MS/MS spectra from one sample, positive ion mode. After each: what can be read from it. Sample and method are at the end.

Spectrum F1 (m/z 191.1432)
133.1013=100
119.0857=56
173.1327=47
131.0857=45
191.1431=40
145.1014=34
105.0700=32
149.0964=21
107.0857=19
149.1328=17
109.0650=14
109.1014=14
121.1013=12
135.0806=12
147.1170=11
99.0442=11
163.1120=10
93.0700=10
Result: Ion formula C13H19O+; adduct and structure open. Estimated probability 1.00. RT 2.9 min.
Peak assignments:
191.1431 = C13H19O+ precursor
173.1327 = C13H17+
163.1120 = C11H15O+
149.1328 = C11H17+
149.0964 = C10H13O+
147.1170 = C11H15+
145.1014 = C11H13+
133.1013 = C10H13+
131.0857 = C10H11+
119.0857 = C9H11+
109.1014 = C8H13+
109.0650 = C7H9O+
107.0857 = C8H11+
105.0700 = C8H9+
93.0700 = C7H9+

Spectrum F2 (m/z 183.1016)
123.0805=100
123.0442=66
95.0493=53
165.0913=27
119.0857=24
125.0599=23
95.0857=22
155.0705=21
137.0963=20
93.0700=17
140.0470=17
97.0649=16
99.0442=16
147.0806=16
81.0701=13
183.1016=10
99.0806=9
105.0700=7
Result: Ion formula C10H15O3+; adduct and structure open. Estimated probability 1.00. RT 2.8 min.
Peak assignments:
183.1016 = C10H15O3+ precursor
165.0913 = C10H13O2+
155.0705 = C8H11O3+
147.0806 = C10H11O+
140.0470 = C7H8O3+•
137.0963 = C9H13O+
125.0599 = C7H9O2+
123.0442 = C7H7O2+
119.0857 = C9H11+
105.0700 = C8H9+
99.0806 = C6H11O+
99.0442 = C5H7O2+
97.0649 = C6H9O+
95.0857 = C7H11+
95.0493 = C6H7O+
93.0700 = C7H9+
81.0701 = C6H9+

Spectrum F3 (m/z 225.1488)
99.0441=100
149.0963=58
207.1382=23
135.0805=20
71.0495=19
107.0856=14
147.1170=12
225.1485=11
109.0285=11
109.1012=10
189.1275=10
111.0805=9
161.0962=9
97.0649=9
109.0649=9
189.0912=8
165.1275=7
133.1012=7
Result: Ion C13H21O3+, likely [M+H]+ of C13H20O3; structure open. Estimated probability 0.90. RT 2.9 min.
Peak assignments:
225.1485 = C13H21O3+ precursor
207.1382 = C13H19O2+
189.1275 = C13H17O+
165.1275 = C11H17O+
161.0962 = C11H13O+
149.0963 = C10H13O+
147.1170 = C11H15+
133.1012 = C10H13+
111.0805 = C7H11O+
109.1012 = C8H13+
109.0649 = C7H9O+
109.0285 = C6H5O2+
107.0856 = C8H11+
99.0441 = C5H7O2+
97.0649 = C6H9O+
71.0495 = C4H7O+

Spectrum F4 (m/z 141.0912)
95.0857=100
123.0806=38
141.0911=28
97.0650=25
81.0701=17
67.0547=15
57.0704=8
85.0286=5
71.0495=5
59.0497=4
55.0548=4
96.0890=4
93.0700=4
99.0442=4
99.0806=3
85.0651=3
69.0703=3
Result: Ion formula C8H13O2+; adduct and structure open. Estimated probability 1.00. RT 2.9 min.
Peak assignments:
141.0911 = C8H13O2+ precursor
97.0650 = C6H9O+
95.0857 = C7H11+
93.0700 = C7H9+
85.0286 = C4H5O2+
81.0701 = C6H9+
71.0495 = C4H7O+
67.0547 = C5H7+
59.0497 = C3H7O+
57.0704 = C4H9+
55.0548 = C4H7+

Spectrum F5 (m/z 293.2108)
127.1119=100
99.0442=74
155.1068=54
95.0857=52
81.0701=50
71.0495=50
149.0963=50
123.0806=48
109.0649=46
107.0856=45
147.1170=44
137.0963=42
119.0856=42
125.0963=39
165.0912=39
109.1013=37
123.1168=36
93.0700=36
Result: Ion formula C18H29O3+; adduct and structure open. Estimated probability 1.00. RT 2.9 min.
Peak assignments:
165.0912 = C10H13O2+
155.1068 = C9H15O2+
149.0963 = C10H13O+
147.1170 = C11H15+
137.0963 = C9H13O+
127.1119 = C8H15O+
123.1168 = C9H15+
119.0856 = C9H11+
109.1013 = C8H13+
109.0649 = C7H9O+
107.0856 = C8H11+
99.0442 = C5H7O2+
95.0857 = C7H11+
93.0700 = C7H9+
81.0701 = C6H9+
71.0495 = C4H7O+

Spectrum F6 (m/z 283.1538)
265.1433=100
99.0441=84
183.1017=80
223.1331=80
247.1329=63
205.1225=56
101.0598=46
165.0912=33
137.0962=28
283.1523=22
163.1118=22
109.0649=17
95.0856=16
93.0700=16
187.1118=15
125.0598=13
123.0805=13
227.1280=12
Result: Ion formula C15H23O5+; adduct and structure open. Estimated probability 1.00. RT 3.1 min.
Peak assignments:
283.1523 = C15H23O5+ precursor
265.1433 = C15H21O4+
247.1329 = C15H19O3+
227.1280 = C12H19O4+
223.1331 = C13H19O3+
205.1225 = C13H17O2+
187.1118 = C13H15O+
183.1017 = C10H15O3+
165.0912 = C10H13O2+
163.1118 = C11H15O+
137.0962 = C9H13O+
125.0598 = C7H9O2+
109.0649 = C7H9O+
101.0598 = C5H9O2+
99.0441 = C5H7O2+
95.0856 = C7H11+
93.0700 = C7H9+

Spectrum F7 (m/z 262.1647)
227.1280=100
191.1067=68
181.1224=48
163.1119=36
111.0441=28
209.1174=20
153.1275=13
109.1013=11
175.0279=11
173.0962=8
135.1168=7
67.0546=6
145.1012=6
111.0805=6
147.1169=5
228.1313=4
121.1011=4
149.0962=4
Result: Ion C12H24NO5+, likely [M+NH4]+ of C12H20O5; structure open. Estimated probability 0.99. RT 3.0 min.
Possible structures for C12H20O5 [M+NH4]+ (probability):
0.30 4-Oxododecanedioic acid, O=C(O)CCCCCCCC(=O)CCC(=O)O
0.04 6-Oxododecanedioic acid, O=C(O)CCCCCC(=O)CCCCC(=O)O
0.66 something else
Peak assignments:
227.1280 = C12H19O4+
209.1174 = C12H17O3+
191.1067 = C12H15O2+
181.1224 = C11H17O2+
173.0962 = C12H13O+
163.1119 = C11H15O+
153.1275 = C10H17O+
149.0962 = C10H13O+
147.1169 = C11H15+
145.1012 = C11H13+
135.1168 = C10H15+
111.0805 = C7H11O+
111.0441 = C6H7O2+
109.1013 = C8H13+
67.0546 = C5H7+

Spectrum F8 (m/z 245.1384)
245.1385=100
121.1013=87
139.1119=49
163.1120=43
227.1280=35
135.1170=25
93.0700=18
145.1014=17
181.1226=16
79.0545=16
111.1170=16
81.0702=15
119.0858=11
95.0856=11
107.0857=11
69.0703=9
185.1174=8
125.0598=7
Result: Ion C12H21O5+, likely [M+H]+ of C12H20O5; structure open. Estimated probability 0.94. RT 2.9 min.
Possible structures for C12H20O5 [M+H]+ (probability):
0.09 Pandangolide 1a, CC1CCCCCC(O)C(=O)C(O)CC(=O)O1
0.05 6-[5-(carboxymethyl)oxolan-2-yl]hexanoic acid, O=C(O)CCCCCC1CCC(CC(=O)O)O1
0.03 O=C(O)CCCCCCCC1OC(=O)CC1O
0.83 something else
Peak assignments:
245.1385 = C12H21O5+ precursor
227.1280 = C12H19O4+
185.1174 = C10H17O3+
181.1226 = C11H17O2+
163.1120 = C11H15O+
145.1014 = C11H13+
139.1119 = C9H15O+
135.1170 = C10H15+
125.0598 = C7H9O2+
119.0858 = C9H11+
111.1170 = C8H15+
107.0857 = C8H11+
95.0856 = C7H11+
93.0700 = C7H9+
81.0702 = C6H9+
79.0545 = C6H7+
69.0703 = C5H9+

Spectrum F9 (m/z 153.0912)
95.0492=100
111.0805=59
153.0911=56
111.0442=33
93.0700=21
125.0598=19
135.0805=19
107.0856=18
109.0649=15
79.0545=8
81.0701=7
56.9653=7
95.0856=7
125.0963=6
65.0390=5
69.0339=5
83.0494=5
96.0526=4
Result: Ion formula C9H13O2+; adduct and structure open. Estimated probability 1.00. RT 3.0 min.
Peak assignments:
153.0911 = C9H13O2+ precursor
125.0598 = C7H9O2+
111.0805 = C7H11O+
111.0442 = C6H7O2+
109.0649 = C7H9O+
107.0856 = C8H11+
95.0856 = C7H11+
95.0492 = C6H7O+
93.0700 = C7H9+
83.0494 = C5H7O+
81.0701 = C6H9+
79.0545 = C6H7+
69.0339 = C4H5O+
65.0390 = C5H5+

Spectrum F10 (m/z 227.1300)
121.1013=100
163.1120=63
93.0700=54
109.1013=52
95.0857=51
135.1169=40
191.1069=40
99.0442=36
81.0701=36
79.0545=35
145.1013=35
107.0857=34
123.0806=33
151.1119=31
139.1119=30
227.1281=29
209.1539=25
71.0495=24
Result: Ion formula C12H19O4+; adduct and structure open. Estimated probability 0.92. RT 2.8 min.
Peak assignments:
227.1281 = C12H19O4+ precursor
191.1069 = C12H15O2+
163.1120 = C11H15O+
151.1119 = C10H15O+
145.1013 = C11H13+
139.1119 = C9H15O+
135.1169 = C10H15+
109.1013 = C8H13+
107.0857 = C8H11+
99.0442 = C5H7O2+
95.0857 = C7H11+
93.0700 = C7H9+
81.0701 = C6H9+
79.0545 = C6H7+
71.0495 = C4H7O+

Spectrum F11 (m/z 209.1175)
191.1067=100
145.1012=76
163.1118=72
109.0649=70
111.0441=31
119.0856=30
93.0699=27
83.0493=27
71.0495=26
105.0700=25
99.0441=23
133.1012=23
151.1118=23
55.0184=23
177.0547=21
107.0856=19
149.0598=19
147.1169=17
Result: Ion formula C12H17O3+; adduct and structure open. Estimated probability 1.00. RT 3.0 min.
Peak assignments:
191.1067 = C12H15O2+
163.1118 = C11H15O+
151.1118 = C10H15O+
149.0598 = C9H9O2+
147.1169 = C11H15+
145.1012 = C11H13+
133.1012 = C10H13+
119.0856 = C9H11+
111.0441 = C6H7O2+
109.0649 = C7H9O+
107.0856 = C8H11+
105.0700 = C8H9+
99.0441 = C5H7O2+
93.0699 = C7H9+
83.0493 = C5H7O+
71.0495 = C4H7O+
55.0184 = C3H3O+

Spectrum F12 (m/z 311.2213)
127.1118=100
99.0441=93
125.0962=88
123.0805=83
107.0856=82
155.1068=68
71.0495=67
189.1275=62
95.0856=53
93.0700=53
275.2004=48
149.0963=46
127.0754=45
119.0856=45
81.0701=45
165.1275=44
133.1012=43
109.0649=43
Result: Ion formula C18H31O4+; adduct and structure open. Estimated probability 1.00. RT 3.0 min.
Peak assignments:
275.2004 = C18H27O2+
165.1275 = C11H17O+
155.1068 = C9H15O2+
149.0963 = C10H13O+
133.1012 = C10H13+
127.1118 = C8H15O+
127.0754 = C7H11O2+
119.0856 = C9H11+
109.0649 = C7H9O+
107.0856 = C8H11+
99.0441 = C5H7O2+
95.0856 = C7H11+
93.0700 = C7H9+
81.0701 = C6H9+
71.0495 = C4H7O+

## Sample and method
Species: Homo sapiens
MS platform: Q Exactive
Study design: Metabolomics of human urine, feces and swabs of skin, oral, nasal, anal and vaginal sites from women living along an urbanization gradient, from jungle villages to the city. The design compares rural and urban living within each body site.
This injection: extract: ethanol-water (9:1); method: C18 positive ESI, Q Exactive; clinical group: healthy; material: arm skin
Data set: Amerindians UrbanizationGradient
